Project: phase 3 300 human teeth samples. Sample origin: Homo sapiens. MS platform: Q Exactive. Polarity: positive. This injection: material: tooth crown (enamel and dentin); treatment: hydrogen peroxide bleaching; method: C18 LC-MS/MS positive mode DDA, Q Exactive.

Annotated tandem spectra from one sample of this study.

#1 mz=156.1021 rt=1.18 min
156.1021:999[C8H14NO2+ precursor] 124.0759:225[C7H10NO+ (loss of CH4O)] 138.0918:164[C8H12NO+ (loss of H2O)] 97.0650:120[C6H9O+ (loss of C2H5NO)] 99.0443:89[C5H7O2+ (loss of C3H7N)] 95.0856:82[C7H11+ (loss of CH3NO2)] 86.0601:82[C4H8NO+ (loss of C4H6O)] 98.0601:80[C5H8NO+ (loss of C3H6O)] 70.0654:72[C4H8N+ (loss of C4H6O2)] 72.0811:69[C4H10N+ (loss of C4H4O2)]
Annotation?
Ion formula C8H14NO2+; adduct and structure open. Estimated probability 1.00.

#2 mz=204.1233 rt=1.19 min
109.0651:999[C7H9O+ (loss of C2H9NO3)] 169.0862:720[C9H13O3+ (loss of H2O + NH3)] 123.0810:265[C8H11O+ (loss of CH7NO3)] 141.0915:156[C8H13O2+ (loss of CH5NO2)] 81.0701:113[C6H9+] 111.0442:78[C6H7O2+ (loss of C3H11NO2)] 132.1025:49 110.0680:45 127.0761:45[C7H11O2+ (loss of C2H7NO2)] 151.0754:41[C9H11O2+ (loss of 2 H2O + NH3)]
Identity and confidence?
Ion formula C9H18NO4+; adduct and structure open. Likely class: Lactones. Estimated probability 1.00.

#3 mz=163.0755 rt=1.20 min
105.0338:999[C7H5O+ (loss of C3H6O)] 163.0753:386[C10H11O2+ precursor] 147.0444:336[C9H7O2+ (loss of CH4)] 118.0650:43 116.0703:42 84.9600:35 121.0658:33 119.0492:33 97.0759:28 119.8961:26
Best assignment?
C10H11O2+; most likely C10H10O2 as [M+H]+. No structure assigned. Estimated probability 0.99.
Possible structures for C10H10O2 [M+H]+ (probability): Benzoylacetone, CC(=O)CC(=O)c1ccccc1, p=0.39; 3-methyl-2,4-benzodioxepine, CC1OC=c2ccccc2=CO1, p=0.15; 1-(7-methoxycyclohepta-1,3,4,6-tetraen-1-yl)ethanone, COC1=CC=C=CC=C1C(C)=O, p=0.15; Allyl benzoate, C=CCOC(=O)c1ccccc1, p=0.05; none of these, p=0.26

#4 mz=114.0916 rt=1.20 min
57.0705:999[C4H9+ (loss of C2H3NO)] 58.0293:785[C2H4NO+ (loss of C4H8)] 74.0605:519[C3H8NO+ (loss of C3H4)] 98.0965:243 56.0500:203[C3H6N+ (loss of C3H6O)] 85.0649:201[C5H9O+ (loss of CH3N)] 97.0651:192[C6H9O+ (loss of NH3)] 57.0340:162[C3H5O+ (loss of C3H7N)] 70.0656:104[C4H8N+ (loss of C2H4O)] 84.0527:96
Which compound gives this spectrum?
Ion formula C6H12NO+; adduct and structure open. Estimated probability 1.00.

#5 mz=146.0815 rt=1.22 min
70.0655:999[C4H8N+ (loss of C2H4O3)] 114.0552:512[C5H8NO2+ (loss of CH4O)] 102.0915:481[C5H12NO+ (loss of CO2)] 85.0649:215[C5H9O+ (loss of CH3NO2)] 87.0680:55 53.0392:51[C4H5+ (loss of C2H7NO3)] 146.0812:47[C6H12NO3+ precursor] 128.0709:32 96.0445:31 55.0547:26
What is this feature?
C6H12NO3+; most likely C6H11NO3 as [M+H]+. No structure assigned. Estimated probability 0.90.

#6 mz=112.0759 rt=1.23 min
112.0759:999[C6H10NO+ precursor] 69.0703:267[C5H9+ (loss of HNCO)] 95.0493:144[C6H7O+ (loss of NH3)] 70.0655:100[C4H8N+ (loss of C2H2O)] 67.0546:79[C5H7+ (loss of CH3NO)] 84.0810:54[C5H10N+ (loss of CO)] 94.0654:25[C6H8N+ (loss of H2O)] 83.0369:20 94.9099:14 55.0548:13[C4H7+ (loss of C2H3NO)]
What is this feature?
Ion formula C6H10NO+; adduct and structure open. Estimated probability 1.00.

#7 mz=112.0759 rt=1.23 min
70.0655:999[C4H8N+ (loss of C2H2O)] 83.0493:728[C5H7O+ (loss of CH3N)] 72.9374:244 58.0293:184[C2H4NO+ (loss of C4H6)] 55.0548:93[C4H7+ (loss of C2H3NO)] 96.0809:88 72.0810:63 69.0703:61[C5H9+ (loss of HNCO)] 97.0652:60 96.0441:47[C5H6NO+ (loss of CH4)]
Which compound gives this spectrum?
Ion formula C6H10NO+; adduct and structure open. Estimated probability 1.00.
Possible structures (probability): 3-methyl-N-methylidenebut-2-enamide, C=NC(=O)C=C(C)C as [M+H]+, p=0.11; N-(hydroxymethyl)-3-methylbut-2-enamide, CC(C)=CC(=O)NCO as [M+H-H2O]+, p=0.04; none of these, p=0.85

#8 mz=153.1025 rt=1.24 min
153.1025:999[C8H13N2O+ precursor] 127.0870:145[C6H11N2O+ (loss of C2H2)] 84.0810:136[C5H10N+ (loss of C3H3NO)] 111.0809:84[C7H11O+ (loss of CH2N2)] 93.0701:53[C7H9+ (loss of CH4N2O)] 70.0655:45[C4H8N+ (loss of C4H5NO)] 130.0171:40 136.0761:35[C8H10NO+ (loss of NH3)] 124.0760:33[C7H10NO+ (loss of CH3N)] 59.0735:32
Identity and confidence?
Ion formula C8H13N2O+; adduct and structure open. Estimated probability 0.98.

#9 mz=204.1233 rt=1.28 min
109.0651:999[C7H9O+ (loss of C2H9NO3)] 169.0862:816[C9H13O3+ (loss of H2O + NH3)] 123.0806:280[C8H11O+ (loss of CH7NO3)] 141.0912:150[C8H13O2+ (loss of CH5NO2)] 81.0702:83[C6H9+] 111.0444:78[C6H7O2+ (loss of C3H11NO2)] 170.0889:53 162.0919:49 99.0805:48[C6H11O+] 127.0759:48[C7H11O2+ (loss of C2H7NO2)]
Annotation?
C9H18NO4+; most likely C9H14O4 as [M+NH4]+. No structure assigned. Likely class: Lactones. Estimated probability 0.98.
Possible structures for C9H14O4 [M+NH4]+ (probability): 3-(2,2-dimethyl-5-oxooxolan-3-yl)propanoic acid, CC1(C)OC(=O)CC1CCC(=O)O, p=0.06; 3-hydroxy-5,5-dimethyl-3-(2-oxopropyl)oxolan-2-one, CC(=O)CC1(O)CC(C)(C)OC1=O, p=0.04; none of these, p=0.90

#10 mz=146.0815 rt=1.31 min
70.0655:999[C4H8N+ (loss of C2H4O3)] 114.0553:534[C5H8NO2+ (loss of CH4O)] 102.0915:484[C5H12NO+ (loss of CO2)] 85.0650:249[C5H9O+ (loss of CH3NO2)] 100.1121:68 87.0679:54 96.0443:54[C5H6NO+ (loss of CH6O2)] 53.0392:42[C4H5+ (loss of C2H7NO3)] 146.0817:42[C6H12NO3+ precursor] 128.0717:30
Identity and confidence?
Ion formula C6H12NO3+; adduct and structure open. Estimated probability 1.00.

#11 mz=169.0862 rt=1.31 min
109.0651:999[C7H9O+ (loss of C2H4O2)] 123.0807:421[C8H11O+ (loss of CH2O2)] 81.0701:359[C6H9+ (loss of C3H4O3)] 111.0444:312[C6H7O2+ (loss of C3H6O)] 169.0862:165[C9H13O3+ precursor] 127.0760:154[C7H11O2+ (loss of C2H2O)] 150.0919:97 152.0709:89 110.0602:78 124.0762:64
Identity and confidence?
Ion formula C9H13O3+; adduct and structure open. Estimated probability 1.00.

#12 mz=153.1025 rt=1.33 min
153.1025:999[C8H13N2O+ precursor] 111.0806:105[C7H11O+ (loss of CH2N2)] 84.0811:101[C5H10N+ (loss of C3H3NO)] 93.0699:81[C7H9+ (loss of CH4N2O)] 130.0174:52 124.0763:43[C7H10NO+ (loss of CH3N)] 59.0734:41 58.0655:38[C3H8N+ (loss of C5H5NO)] 95.0493:35[C6H7O+ (loss of C2H6N2)] 111.0552:33[C5H7N2O+ (loss of C3H6)]
Best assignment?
Ion formula C8H13N2O+; adduct and structure open. Estimated probability 0.97.

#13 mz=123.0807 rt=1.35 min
123.0807:999[C8H11O+ precursor] 95.0855:36[C7H11+ (loss of CO)] 79.0545:35[C6H7+ (loss of C2H4O)] 67.0545:23[C5H7+ (loss of C3H4O)] 105.0698:19[C8H9+ (loss of H2O)] 79.0181:15[C5H3O+ (loss of C3H8)] 68.9097:14
Best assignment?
Ion formula C8H11O+; adduct and structure open. Estimated probability 1.00.

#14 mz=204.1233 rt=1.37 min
109.0651:999[C7H9O+ (loss of C2H9NO3)] 169.0861:753[C9H13O3+ (loss of H2O + NH3)] 123.0806:271[C8H11O+ (loss of CH7NO3)] 141.0915:201[C8H13O2+ (loss of CH5NO2)] 111.0442:83[C6H7O2+ (loss of C3H11NO2)] 81.0701:69[C6H9+] 127.0757:65[C7H11O2+ (loss of C2H7NO2)] 151.0757:59[C9H11O2+ (loss of 2 H2O + NH3)] 187.0974:45[C9H15O4+ (loss of NH3)] 110.0682:44
Which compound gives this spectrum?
Ion formula C9H18NO4+; adduct and structure open. Estimated probability 1.00.

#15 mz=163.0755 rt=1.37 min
105.0337:999[C7H5O+ (loss of C3H6O)] 163.0753:402[C10H11O2+ precursor] 146.0606:55 84.9600:48 106.0368:43 116.0708:43 105.0699:40[C8H9+ (loss of C2H2O2)]
Annotation?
Ion formula C10H11O2+; adduct and structure open. Estimated probability 1.00.
Possible structures for C10H10O2 [M+H]+ (probability): Benzoylacetone, CC(=O)CC(=O)c1ccccc1, p=0.48; Allyl benzoate, C=CCOC(=O)c1ccccc1, p=0.10; none of these, p=0.42

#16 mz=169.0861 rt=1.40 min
109.0650:999[C7H9O+ (loss of C2H4O2)] 123.0809:415[C8H11O+ (loss of CH2O2)] 81.0702:320[C6H9+ (loss of C3H4O3)] 111.0442:273[C6H7O2+ (loss of C3H6O)] 169.0861:185[C9H13O3+ precursor] 124.0764:153 127.0755:110[C7H11O2+ (loss of C2H2O)] 151.0755:69[C9H11O2+ (loss of H2O)] 150.0548:59 128.0196:59
What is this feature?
Ion formula C9H13O3+; adduct and structure open. Estimated probability 1.00.

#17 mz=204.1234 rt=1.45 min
109.0651:999[C7H9O+ (loss of C2H9NO3)] 169.0861:699[C9H13O3+ (loss of H2O + NH3)] 123.0806:292[C8H11O+ (loss of CH7NO3)] 141.0910:139[C8H13O2+ (loss of CH5NO2)] 81.0701:111[C6H9+] 127.0757:90[C7H11O2+ (loss of C2H7NO2)] 111.0444:82[C6H7O2+ (loss of C3H11NO2)] 170.0900:56 187.0971:48[C9H15O4+ (loss of NH3)] 151.0760:37
Identity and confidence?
Ion formula C9H18NO4+; adduct and structure open. Likely class: Lactones. Estimated probability 1.00.

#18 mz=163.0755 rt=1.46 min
105.0338:999[C7H5O+ (loss of C3H6O)] 147.0446:475[C9H7O2+ (loss of CH4)] 163.0755:337[C10H11O2+ precursor] 122.0600:44 116.0707:40 134.0972:39 106.0370:38 121.0650:38 146.0618:33 105.0703:32
Which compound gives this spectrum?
Ion formula C10H11O2+; adduct and structure open. Estimated probability 1.00.

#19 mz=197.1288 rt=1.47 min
86.0966:999[C5H12N+] 84.0446:884[C4H6NO+] 197.1288:332[C10H17N2O2+ precursor] 70.0655:215[C4H8N+] 154.0865:131[C8H12NO2+ (loss of C2H5N)] 179.1185:128[C10H15N2O+ (loss of H2O)] 155.0822:124[C7H11N2O2+ (loss of C3H6)] 179.0818:114 129.0663:112[C5H9N2O2+ (loss of C5H8)] 152.0705:111[C8H10NO2+ (loss of C2H7N)]
Best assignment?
Ion formula C10H17N2O2+; adduct and structure open. Estimated probability 0.99.

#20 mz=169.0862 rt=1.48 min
109.0650:999[C7H9O+ (loss of C2H4O2)] 123.0807:411[C8H11O+ (loss of CH2O2)] 81.0701:363[C6H9+ (loss of C3H4O3)] 111.0444:327[C6H7O2+ (loss of C3H6O)] 124.0760:178 169.0872:144[C9H13O3+ precursor] 127.0758:128[C7H11O2+ (loss of C2H2O)] 151.0754:91[C9H11O2+ (loss of H2O)] 128.0198:69 110.0684:61
Annotation?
Ion formula C9H13O3+; adduct and structure open. Estimated probability 1.00.

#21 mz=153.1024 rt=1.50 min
153.1024:999[C8H13N2O+ precursor] 111.0807:152[C7H11O+ (loss of CH2N2)] 86.0602:118[C4H8NO+ (loss of C4H5N)] 84.0809:101[C5H10N+ (loss of C3H3NO)] 93.0699:88[C7H9+ (loss of CH4N2O)] 130.0170:75 124.0760:70[C7H10NO+ (loss of CH3N)] 111.0554:57[C5H7N2O+ (loss of C3H6)] 59.0735:57 136.0758:41[C8H10NO+ (loss of NH3)]
Annotation?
Ion formula C8H13N2O+; adduct and structure open. Estimated probability 0.99.

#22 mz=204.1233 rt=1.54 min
109.0650:999[C7H9O+ (loss of C2H9NO3)] 169.0861:687[C9H13O3+ (loss of H2O + NH3)] 123.0806:226[C8H11O+ (loss of CH7NO3)] 141.0914:101[C8H13O2+ (loss of CH5NO2)] 111.0443:91[C6H7O2+ (loss of C3H11NO2)] 81.0700:84[C6H9+] 120.0812:53 110.0684:49 187.0968:49[C9H15O4+ (loss of NH3)] 127.0759:45[C7H11O2+ (loss of C2H7NO2)]
Identity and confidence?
Ion formula C9H18NO4+; adduct and structure open. Likely class: Lactones. Estimated probability 1.00.

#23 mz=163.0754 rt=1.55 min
105.0337:999[C7H5O+ (loss of C3H6O)] 163.0752:350[C10H11O2+ precursor] 116.0710:40 84.9598:33 106.0370:31 105.0700:27 105.9346:25 96.0813:21
Best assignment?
Ion formula C10H11O2+; adduct and structure open. Estimated probability 1.00.
Possible structures for C10H10O2 [M+H]+ (probability): Benzoylacetone, CC(=O)CC(=O)c1ccccc1, p=0.48; Allyl benzoate, C=CCOC(=O)c1ccccc1, p=0.10; none of these, p=0.42

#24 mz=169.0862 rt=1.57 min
109.0650:999[C7H9O+ (loss of C2H4O2)] 123.0806:344[C8H11O+ (loss of CH2O2)] 111.0443:328[C6H7O2+ (loss of C3H6O)] 81.0702:292[C6H9+ (loss of C3H4O3)] 169.0873:154[C9H13O3+ precursor] 127.0757:141[C7H11O2+ (loss of C2H2O)] 124.0762:105 151.0757:84[C9H11O2+ (loss of H2O)] 141.1030:39 84.0807:36
What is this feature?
Ion formula C9H13O3+; adduct and structure open. Estimated probability 1.00.

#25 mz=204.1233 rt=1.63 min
109.0650:999[C7H9O+ (loss of C2H9NO3)] 169.0862:792[C9H13O3+ (loss of H2O + NH3)] 123.0806:248[C8H11O+ (loss of CH7NO3)] 141.0913:136[C8H13O2+ (loss of CH5NO2)] 81.0701:108[C6H9+] 120.0812:82 111.0440:79[C6H7O2+ (loss of C3H11NO2)] 127.0758:67[C7H11O2+ (loss of C2H7NO2)] 95.0859:28 110.0689:28
What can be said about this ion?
Ion formula C9H18NO4+; adduct and structure open. Likely class: Lactones. Estimated probability 1.00.

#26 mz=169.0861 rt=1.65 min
109.0650:999[C7H9O+ (loss of C2H4O2)] 123.0809:454[C8H11O+ (loss of CH2O2)] 81.0701:388[C6H9+ (loss of C3H4O3)] 169.0867:296[C9H13O3+ precursor] 111.0443:281[C6H7O2+ (loss of C3H6O)] 127.0754:162[C7H11O2+ (loss of C2H2O)] 126.0552:139 124.0756:97 99.0807:76[C6H11O+ (loss of C3H2O2)] 151.0753:72[C9H11O2+ (loss of H2O)]
Which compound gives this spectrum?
Ion formula C9H13O3+; adduct and structure open. Estimated probability 1.00.

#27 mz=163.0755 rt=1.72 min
105.0337:999[C7H5O+ (loss of C3H6O)] 163.0751:301[C10H11O2+ precursor] 136.0760:127 80.0497:67 116.0709:63 134.0970:39 84.9597:29 135.0914:28 94.0287:28
Annotation?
C10H11O2+; most likely C10H10O2 as [M+H]+. No structure assigned. Estimated probability 0.90.
Possible structures for C10H10O2 [M+H]+ (probability): 1-(7-methoxycyclohepta-1,3,4,6-tetraen-1-yl)ethanone, COC1=CC=C=CC=C1C(C)=O, p=0.16; Allyl benzoate, C=CCOC(=O)c1ccccc1, p=0.09; Benzoylacetone, CC(=O)CC(=O)c1ccccc1, p=0.09; none of these, p=0.66

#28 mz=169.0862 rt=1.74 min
109.0651:999[C7H9O+ (loss of C2H4O2)] 123.0807:383[C8H11O+ (loss of CH2O2)] 81.0702:333[C6H9+ (loss of C3H4O3)] 111.0441:272[C6H7O2+ (loss of C3H6O)] 169.0869:196[C9H13O3+ precursor] 124.0758:172 127.0755:159[C7H11O2+ (loss of C2H2O)] 151.0757:88[C9H11O2+ (loss of H2O)] 152.1074:81 123.1169:46
Best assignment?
Ion formula C9H13O3+; adduct and structure open. Estimated probability 1.00.

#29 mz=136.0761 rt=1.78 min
91.0544:999[C7H7+ (loss of CH3NO)] 136.0762:423[C8H10NO+ precursor] 93.0371:32 92.0575:21
What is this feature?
Ion formula C8H10NO+; adduct and structure open. Likely class: Benzene and substituted derivatives. Estimated probability 0.98.

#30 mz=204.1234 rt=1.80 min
109.0651:999[C7H9O+ (loss of C2H9NO3)] 169.0862:733[C9H13O3+ (loss of H2O + NH3)] 118.0653:322 123.0808:287[C8H11O+ (loss of CH7NO3)] 188.0707:247 141.0913:156[C8H13O2+ (loss of CH5NO2)] 81.0701:111[C6H9+] 158.0606:110 186.0555:92 111.0444:69[C6H7O2+ (loss of C3H11NO2)]
What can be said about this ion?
Ion formula C9H18NO4+; adduct and structure open. Likely class: Lactones. Estimated probability 1.00.
